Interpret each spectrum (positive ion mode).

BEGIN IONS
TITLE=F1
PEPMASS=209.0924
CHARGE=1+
68.0498 2 C4H6N+
84.9598 2
87.0442 20 C4H7O2+
96.0445 18 C5H6NO+
105.0337 3 C7H5O+
107.0492 4 C7H7O+
111.0805 2 C7H11O+
123.0555 39 C6H7N2O+
124.0590 2
133.0652 3 C9H9O+
133.1014 2
140.0345 8 C6H6NO3+
149.0600 10 C9H9O2+
149.0962 2
151.0392 2 C8H7O3+
162.0550 5 C9H8NO2+
163.0584 2
164.0708 3 C9H10NO2+
164.1071 3
166.0866 5 C9H12NO2+
192.1024 7
209.0924 100 C10H13N2O3+ precursor
END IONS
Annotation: Composition C10H13N2O3+; not identified further. Estimated probability 0.99. Retention time: 65 s.

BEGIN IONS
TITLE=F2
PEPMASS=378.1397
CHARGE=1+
85.0285 9 C4H5O2+
95.0492 5 C6H7O+
97.0285 3
123.0443 12 C7H7O2+
127.0393 3
140.0471 44 C7H8O3+•
145.0498 5 C6H9O4+
155.0704 66 C8H11O3+
156.0737 6
180.0869 5 C6H14NO5+
181.0498 9 C9H9O4+
199.0606 100 C9H11O5+
200.0639 10
END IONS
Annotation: Glucosyringic acid, COc1cc(C(=O)O)cc(OC)c1OC1OC(CO)C(O)C(O)C1O or a close isomer (C15H20O10, [M+NH4]+). Class: Tannins. Estimated probability 0.94. Retention time: 63 s.
Candidates for C15H20O10 [M+NH4]+, with the chance of each: 0.40 Glucosyringic acid, COc1cc(C(=O)O)cc(OC)c1OC1OC(CO)C(O)C(O)C1O | 0.12 Benzoic acid + 1O, 2MeO, O-Hex, COc1cc(C(=O)OC2OC(CO)C(O)C(O)C2O)cc(OC)c1O | 0.48 not listed

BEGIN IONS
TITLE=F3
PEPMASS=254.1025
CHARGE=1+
55.0548 19 C4H7+
59.0498 4 C3H7O+
83.0495 6 C5H7O+
87.0443 7 C4H7O2+
101.0599 23 C5H9O2+
112.0397 6 C5H6NO2+
140.0346 85 C6H6NO3+
141.0383 6
154.0501 100 C7H8NO3+
155.0532 9
254.1022 19 C12H16NO5+ precursor
END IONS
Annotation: Composition C12H16NO5+; not identified further. Estimated probability 0.99. Retention time: 76 s.

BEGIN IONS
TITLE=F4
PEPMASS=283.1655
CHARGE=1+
55.0547 3 C4H7+
59.0496 1
83.0606 12 C4H7N2+
101.0599 6 C5H9O2+
103.0390 1 C4H7O3+
183.1132 17 C9H15N2O2+
184.1166 2
221.1021 1
283.1655 100 C14H23N2O4+ precursor
END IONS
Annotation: Tentative composition C14H23N2O4+. Estimated probability 0.62. Retention time: 75 s.
Candidates for C14H23N2O4 [M]+, with the chance of each: 0.16 Cc1n(CCCCC(=O)O)cc[n+]1CCCCC(=O)O (in silico) | 0.84 not listed

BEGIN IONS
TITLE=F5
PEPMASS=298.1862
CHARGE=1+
55.0548 17 C4H7+
70.0654 22
87.0442 33 C4H7O2+
89.0598 66 C4H9O2+
91.8927 15
93.0701 15 C7H9+
99.0442 19 C5H7O2+
103.0391 78 C4H7O3+
121.0862 17 C5H13O3+
131.0708 20 C6H11O3+
133.0862 49 C6H13O3+
137.0963 14 C9H13O+
147.0652 16 C6H11O4+
155.0395 14
160.0755 24 C10H10NO+
207.1134 37
207.1231 45 C9H19O5+
208.8692 14
235.1184 26 C10H19O6+
246.9778 15
253.1284 100 C10H21O7+
280.1542 16
END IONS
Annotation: Composition C12H28NO7+; not identified further. Class: Carboxylic acids and derivatives. Estimated probability 1.00. Retention time: 69 s.

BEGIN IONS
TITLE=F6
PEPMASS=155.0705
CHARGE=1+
55.0184 9 C3H3O+
55.0548 7 C4H7+
67.0546 17 C5H7+
79.0545 11 C6H7+
81.0701 99 C6H9+
83.0494 23 C5H7O+
85.0285 13 C4H5O2+
85.0650 7 C5H9O+
91.0544 8 C7H7+
93.0700 13 C7H9+
95.0492 9 C6H7O+
95.0856 9
97.0649 12 C6H9O+
99.0442 9 C5H7O2+
109.0650 54 C7H9O+
111.0443 100 C6H7O2+
112.0476 7
119.0495 8
127.0757 20 C7H11O2+
129.0548 10
137.0601 31 C8H9O2+
155.0704 39 C8H11O3+ precursor
END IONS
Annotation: Level 3: related to the [M+H]+ ion of 2-(hydroxymethyl)benzoic acid, O=C(O)c1ccccc1CO, with +H2 (+2.0157 Da). 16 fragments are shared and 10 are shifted. That gives C8H10O3 ([M+H]+). Treat the relationship as a lead only. Retention time: 92 s.

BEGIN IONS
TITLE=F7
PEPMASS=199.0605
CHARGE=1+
95.0492 26 C6H7O+
109.0650 4
123.0443 16 C7H7O2+
128.9511 7
140.0471 100 C7H8O3+•
141.0503 7
154.0862 3
155.0705 23 C8H11O3+
181.0500 4 C9H9O4+
199.0606 3 C9H11O5+ precursor
END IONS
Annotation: Tentative: Syringic acid (C9H10O5, [M+H]+), COc1cc(C(=O)O)cc(OC)c1O, or a close isomer. Belongs to Benzenoids / Benzene and substituted derivatives. Possibly an in-source product of F2. Retention time: 61 s.

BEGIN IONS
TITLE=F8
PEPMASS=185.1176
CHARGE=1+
79.0544 12 C6H7+
81.0701 22 C6H9+
84.9598 37
85.0650 100 C5H9O+
93.0700 13 C7H9+
95.0856 19 C7H11+
97.1013 17 C7H13+
107.0857 53 C8H11+
109.0650 66 C7H9O+
114.9565 9
117.9799 15
121.1015 32 C9H13+
123.0806 26 C8H11O+
125.0601 10 C7H9O2+
125.0964 27 C8H13O+
131.0858 20 C10H11+
149.0712 9
149.0963 39 C10H13O+
153.0549 17
167.0819 9
167.1069 66 C10H15O2+
168.1100 9
END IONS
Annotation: Composition C10H17O3+; not identified further. Estimated probability 0.99. Retention time: 94 s.

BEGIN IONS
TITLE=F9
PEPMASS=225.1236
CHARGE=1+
55.0547 11 C4H7+
79.0544 3
83.0494 4
93.0700 7 C7H9+
101.0599 13 C5H9O2+
114.0916 6 C6H12NO+
121.0650 5 C8H9O+
126.0552 32 C6H8NO2+
161.1074 36 C10H13N2+
162.1106 4
165.0547 8 C9H9O3+
207.1132 100 C11H15N2O2+
208.1167 13
225.1233 20 C11H17N2O3+ precursor
END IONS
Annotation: Ion C11H17N2O3+, likely [M+H]+ of C11H16N2O3; structure open. Estimated probability 0.92. Retention time: 66 s.

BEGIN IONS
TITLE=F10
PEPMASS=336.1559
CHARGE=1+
180.1019 5 C10H14NO2+
230.1291 6 C13H16N3O+
240.1132 7 C14H14N3O+
246.1237 19 C13H16N3O2+
254.1292 3
258.1240 40 C14H16N3O2+
259.1272 9
272.1398 5 C15H18N3O2+
276.1345 100 C14H18N3O3+
277.1382 16
282.1242 7 C16H16N3O2+
300.1345 25 C16H18N3O3+
301.1377 6
306.1453 6 C15H20N3O4+
318.1454 28 C16H20N3O4+
319.1473 5
321.1447 7
336.1561 25 C16H22N3O5+ precursor
END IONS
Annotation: Ion C16H22N3O5+, likely [M+H]+ of C16H21N3O5; structure open. Estimated probability 0.94. Retention time: 88 s.

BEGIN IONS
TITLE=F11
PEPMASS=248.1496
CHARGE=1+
69.0339 14 C4H5O+
81.0700 14 C6H9+
85.0650 38 C5H9O+
97.1012 11 C7H13+
107.0858 24 C8H11+
109.0652 14 C7H9O+
121.1015 19 C9H13+
125.0965 66 C8H13O+
135.0807 25 C9H11O+
141.0551 13
149.0963 17 C10H13O+
153.0913 21 C9H13O2+
167.1069 41 C10H15O2+
171.1017 12 C9H15O3+
177.0915 11 C11H13O2+
185.1176 10 C10H17O3+
195.1022 100 C11H15O3+
196.1055 13
213.1125 14 C11H17O4+
224.9276 17
231.1128 24
231.1235 10 C11H19O5+
END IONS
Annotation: Ion C11H22NO5+, likely [M+NH4]+ of C11H18O5; structure open. Estimated probability 0.96. Retention time: 88 s.

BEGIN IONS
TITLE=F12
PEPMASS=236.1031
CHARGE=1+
84.0446 11 C4H6NO+
87.0442 5 C4H7O2+
109.0763 2
114.0552 22 C5H8NO2+
132.0813 2
142.0502 51 C6H8NO3+
150.0665 6 C7H8N3O+
160.0760 4 C10H10NO+
164.0708 8 C9H10NO2+
166.0866 2
170.0451 2
175.0871 2
176.0710 2 C10H10NO2+
190.0979 4 C10H12N3O+
192.0658 6 C10H10NO3+
206.0814 3
218.0926 59 C11H12N3O2+
219.0960 6
236.1031 100 C11H14N3O3+ precursor
END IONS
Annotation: Ion C11H14N3O3+, likely [M+H]+ of C11H13N3O3; structure open. Estimated probability 0.74. Retention time: 67 s.
Candidates for C11H13N3O3 [M+H]+, with the chance of each: 0.17 4-[(2-oxo-1,3-dihydrobenzimidazol-5-yl)amino]butanoic acid, O=C(O)CCCNc1ccc2[nH]c(=O)[nH]c2c1 | 0.83 not listed

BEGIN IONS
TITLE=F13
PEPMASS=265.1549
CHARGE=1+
55.0547 3 C4H7+
83.0493 1 C5H7O+
101.0598 4 C5H9O2+
123.0919 1 C7H11N2+
165.1024 22 C9H13N2O+
166.1058 2
265.1548 100 C14H21N2O3+ precursor
END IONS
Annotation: Composition C14H21N2O3+; not identified further. Estimated probability 0.99. Retention time: 58 s.

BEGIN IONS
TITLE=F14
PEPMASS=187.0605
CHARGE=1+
55.9349 16
81.0701 39 C6H9+
85.0286 14 C4H5O2+
95.0856 18
97.0650 23 C6H9O+
99.0805 15 C6H11O+
109.0649 37 C7H9O+
111.0442 22 C6H7O2+
111.0806 17
113.0599 50 C6H9O2+
123.0443 14 C7H7O2+
123.0807 45
125.0600 42 C7H9O2+
127.0392 22 C6H7O3+
127.0756 16
141.0550 59 C7H9O3+
141.0914 24
151.0755 28
163.9405 20
169.0498 100 C8H9O4+
169.0862 18
187.0603 18 C8H11O5+ precursor
END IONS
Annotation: C8H11O5+ fits the precursor and fragments; [M+H]+ of C8H10O5. Structure not assigned. Retention time: 62 s.

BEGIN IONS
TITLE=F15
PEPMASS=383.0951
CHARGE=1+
62.9606 1
66.0007 1
69.9708 1
86.9338 1
87.0387 1
91.8912 2
96.9912 1
111.9666 1
130.0983 1
176.0214 1
185.0425 24 C6H10NaO5+
186.0459 1
187.0969 1
193.9022 1
220.0346 1
221.0422 18 C9H10NaO5+
222.0457 1
231.0848 1
243.8336 1
295.1646 1
304.1416 1
383.0950 100 C15H20NaO10+ precursor
END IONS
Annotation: Ion C15H20NaO10+, likely [M+Na]+ of C15H20O10; structure open. Estimated probability 0.96. Retention time: 62 s.
Candidates for C15H20O10 [M+Na]+, with the chance of each: 0.14 Glucosyringic acid, COc1cc(C(=O)O)cc(OC)c1OC1OC(CO)C(O)C(O)C1O | 0.08 Benzoic acid + 1O, 2MeO, O-Hex, COc1cc(C(=O)OC2OC(CO)C(O)C(O)C2O)cc(OC)c1O | 0.03 COc1cc(C(=O)OC2OC(CO)C(O)C(O)C2O)cc(O)c1OC | 0.75 not listed

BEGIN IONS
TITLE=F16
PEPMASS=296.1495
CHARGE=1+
55.0547 10 C4H7+
59.0496 2 C3H7O+
83.0493 4 C5H7O+
101.0599 13 C5H9O2+
146.0602 1
178.0865 11 C10H12NO2+
196.0973 38 C10H14NO3+
197.1007 3
296.1494 100 C15H22NO5+ precursor
END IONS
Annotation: Tentative composition C15H22NO5+. Estimated probability 0.83. Retention time: 83 s.

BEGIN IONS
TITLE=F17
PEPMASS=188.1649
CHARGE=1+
55.0548 11 C4H7+
71.0858 9 C5H11+
81.0701 4 C6H9+
83.0857 3 C6H11+
85.0650 3 C5H9O+
88.1122 10 C5H14N+
93.0700 4 C7H9+
97.0649 3 C6H9O+
100.0758 21 C5H10NO+
101.0599 35 C5H9O2+
109.0649 5
111.0805 5 C7H11O+
125.0601 10
125.0964 5 C8H13O+
127.0756 11
137.0602 14
143.0706 4
146.0603 9
153.0912 5
155.0703 9
173.0811 22
188.1649 100 C10H22NO2+ precursor
END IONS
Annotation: Ion C10H22NO2+, likely [M+H]+ of C10H21NO2; structure open. Estimated probability 0.93. Retention time: 77 s.

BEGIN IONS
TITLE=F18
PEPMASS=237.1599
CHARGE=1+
55.0548 36 C4H7+
59.0496 6 C3H7O+
83.0493 14 C5H7O+
87.0442 4 C4H7O2+
89.0597 3
101.0599 72 C5H9O2+
121.0650 6 C8H9O+
137.1077 88 C8H13N2+
138.0554 35 C7H8NO2+
138.1112 7
178.0866 3
192.0662 3
237.1600 100 C13H21N2O2+ precursor
END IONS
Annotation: Composition C13H21N2O2+; not identified further. Estimated probability 0.99. Retention time: 56 s.

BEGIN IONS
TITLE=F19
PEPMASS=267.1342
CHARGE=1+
55.0548 18 C4H7+
59.0496 4 C3H7O+
76.9769 3
83.0493 4 C5H7O+
101.0598 15 C5H9O2+
113.9639 10
114.0916 47 C6H12NO+
115.0950 4
141.0002 3
163.0764 4 C10H11O2+
166.0864 5 C9H12NO2+
167.0818 71 C8H11N2O2+
168.0847 7
206.1183 9 C12H16NO2+
209.1172 3 C12H17O3+
222.1124 3 C12H16NO3+
238.1076 11 C12H16NO4+
238.9429 4
249.1490 4
251.1745 4
267.1343 100 C13H19N2O4+ precursor
END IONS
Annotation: Composition C13H19N2O4+; not identified further. This ion alone may not settle the call. Estimated probability 0.97. Retention time: 71 s.

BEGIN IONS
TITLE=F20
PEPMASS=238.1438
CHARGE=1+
58.0656 3 C3H8N+
59.0496 4 C3H7O+
60.0812 2 C3H10N+
73.0287 2 C3H5O2+
84.0445 2 C4H6NO+
87.0442 3 C4H7O2+
89.0598 19
101.0598 3 C5H9O2+
105.0337 4 C7H5O+
114.0551 6 C5H8NO2+
120.0811 8 C8H10N+
133.0862 5
135.0442 2 C8H7O2+
138.0917 15 C8H12NO+
142.0502 14 C6H8NO3+
147.0448 2
163.0755 5 C10H11O2+
164.0707 3 C9H10NO2+
192.1020 2 C11H14NO2+
194.1177 3 C11H16NO2+
221.1285 15
238.1439 100 C13H20NO3+ precursor
END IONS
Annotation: Composition C13H20NO3+; not identified further. This ion alone may not settle the call. Estimated probability 0.93. Retention time: 72 s.

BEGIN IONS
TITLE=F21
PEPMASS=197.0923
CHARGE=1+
73.0287 25 C3H5O2+
85.0285 31 C4H5O2+
87.0442 12 C4H7O2+
95.0493 27 C6H7O+
109.0650 18 C7H9O+
111.0555 100 C5H7N2O+
123.0444 12 C7H7O2+
125.0600 16 C7H9O2+
127.0394 12 C6H7O3+
137.0601 15 C8H9O2+
140.0470 47 C7H8O3+•
145.0497 11
151.0392 38 C8H7O3+
151.0757 14
151.0869 38 C8H11N2O+
153.1024 29 C8H13N2O+
155.0705 15 C8H11O3+
178.0863 12
179.0704 18
179.0820 30 C9H11N2O2+
179.1184 21
197.0926 70 C9H13N2O3+ precursor
END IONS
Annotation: C9H13N2O3+ fits the precursor and fragments; [M+H]+ of C9H12N2O3. Structure not assigned. Retention time: 60 s.

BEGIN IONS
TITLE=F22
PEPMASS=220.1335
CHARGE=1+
55.0547 12 C4H7+
58.0656 8 C3H8N+
83.0493 5 C5H7O+
88.0394 3
90.9767 7
91.0542 2
95.0606 2
101.0599 21 C5H9O2+
119.0494 9 C8H7O+
120.0810 67 C8H10N+
121.0844 5
132.0810 7 C9H10N+
135.0443 3
146.0602 3 C9H8NO+
176.0711 2
178.1229 9 C11H16NO+
188.0711 8
189.0742 2
220.1334 100 C13H18NO2+ precursor
END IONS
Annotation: Composition C13H18NO2+; not identified further. Estimated probability 0.95. Retention time: 70 s.

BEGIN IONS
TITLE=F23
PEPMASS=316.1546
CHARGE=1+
55.0548 6 C4H7+
83.0493 2 C5H7O+
86.0966 2 C5H12N+
87.0442 19 C4H7O2+
95.0493 2 C6H7O+
101.0599 11 C5H9O2+
116.0707 1 C5H10NO2+
131.0707 1
149.0600 8 C9H9O2+
150.0632 2
159.0655 3 C7H11O4+
165.0909 1
175.0968 3 C8H15O4+
176.0919 2 C7H14NO4+
185.0843 6 C12H11NO+•
216.1022 27 C13H14NO2+
216.1229 5 C10H18NO4+
217.1055 4
260.1499 1
270.1631 1
285.1361 9 C17H19NO3+•
316.1545 100 C18H22NO4+ precursor
END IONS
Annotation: Composition C18H22NO4+; not identified further. Estimated probability 0.91. Retention time: 104 s.

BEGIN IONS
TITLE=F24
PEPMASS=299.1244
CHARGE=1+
87.0442 21 C4H7O2+
89.0600 8 C4H9O2+
133.0865 6 C6H13O3+
148.0763 7 C9H10NO+
160.0397 7 C9H6NO2+
160.0757 10 C10H10NO+
176.0712 6 C10H10NO2+
178.0865 27 C10H12NO2+
194.0817 53 C10H12NO3+
195.0854 8
196.0976 8 C10H14NO3+
203.0823 9 C11H11N2O2+
204.0662 9 C11H10NO3+
221.0923 46 C11H13N2O3+
222.0763 100 C11H12NO4+
223.0800 12
236.0920 25 C12H14NO4+
239.1028 38 C11H15N2O4+
246.0764 53 C13H12NO4+
263.1032 8 C13H15N2O4+
264.0869 93 C13H14NO5+
265.0906 12
END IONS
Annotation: Tentative composition C13H19N2O6+. Estimated probability 0.74. Retention time: 58 s.
Candidates for C13H15NO6 [M+NH4]+, with the chance of each: 0.16 O=C(O)CCc1cc(O)c2n(c1=O)C(C(=O)O)CCC2 | 0.84 not listed

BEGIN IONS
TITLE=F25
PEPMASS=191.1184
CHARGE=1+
60.0450 6 C2H6NO+
81.0701 22 C6H9+
105.0703 4
105.9633 4
127.0757 12
128.0194 8
130.0655 100 C9H8N+
131.0690 8
132.0813 7 C9H10N+
133.0652 9 C9H9O+
137.0602 4
145.0864 9
157.0864 3
174.0917 12 C11H12NO+
191.1188 4 C11H15N2O+ precursor
END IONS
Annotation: Composition C11H15N2O+; not identified further. Class: Indoles and derivatives. Estimated probability 0.95. Retention time: 88 s.

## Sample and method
Sample origin: Homo sapiens
Mass spectrometer: Q Exactive
Study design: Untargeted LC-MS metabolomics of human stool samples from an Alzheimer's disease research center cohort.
Sample metadata: material: stool
Dataset: U19 Stanford ADRC Samples
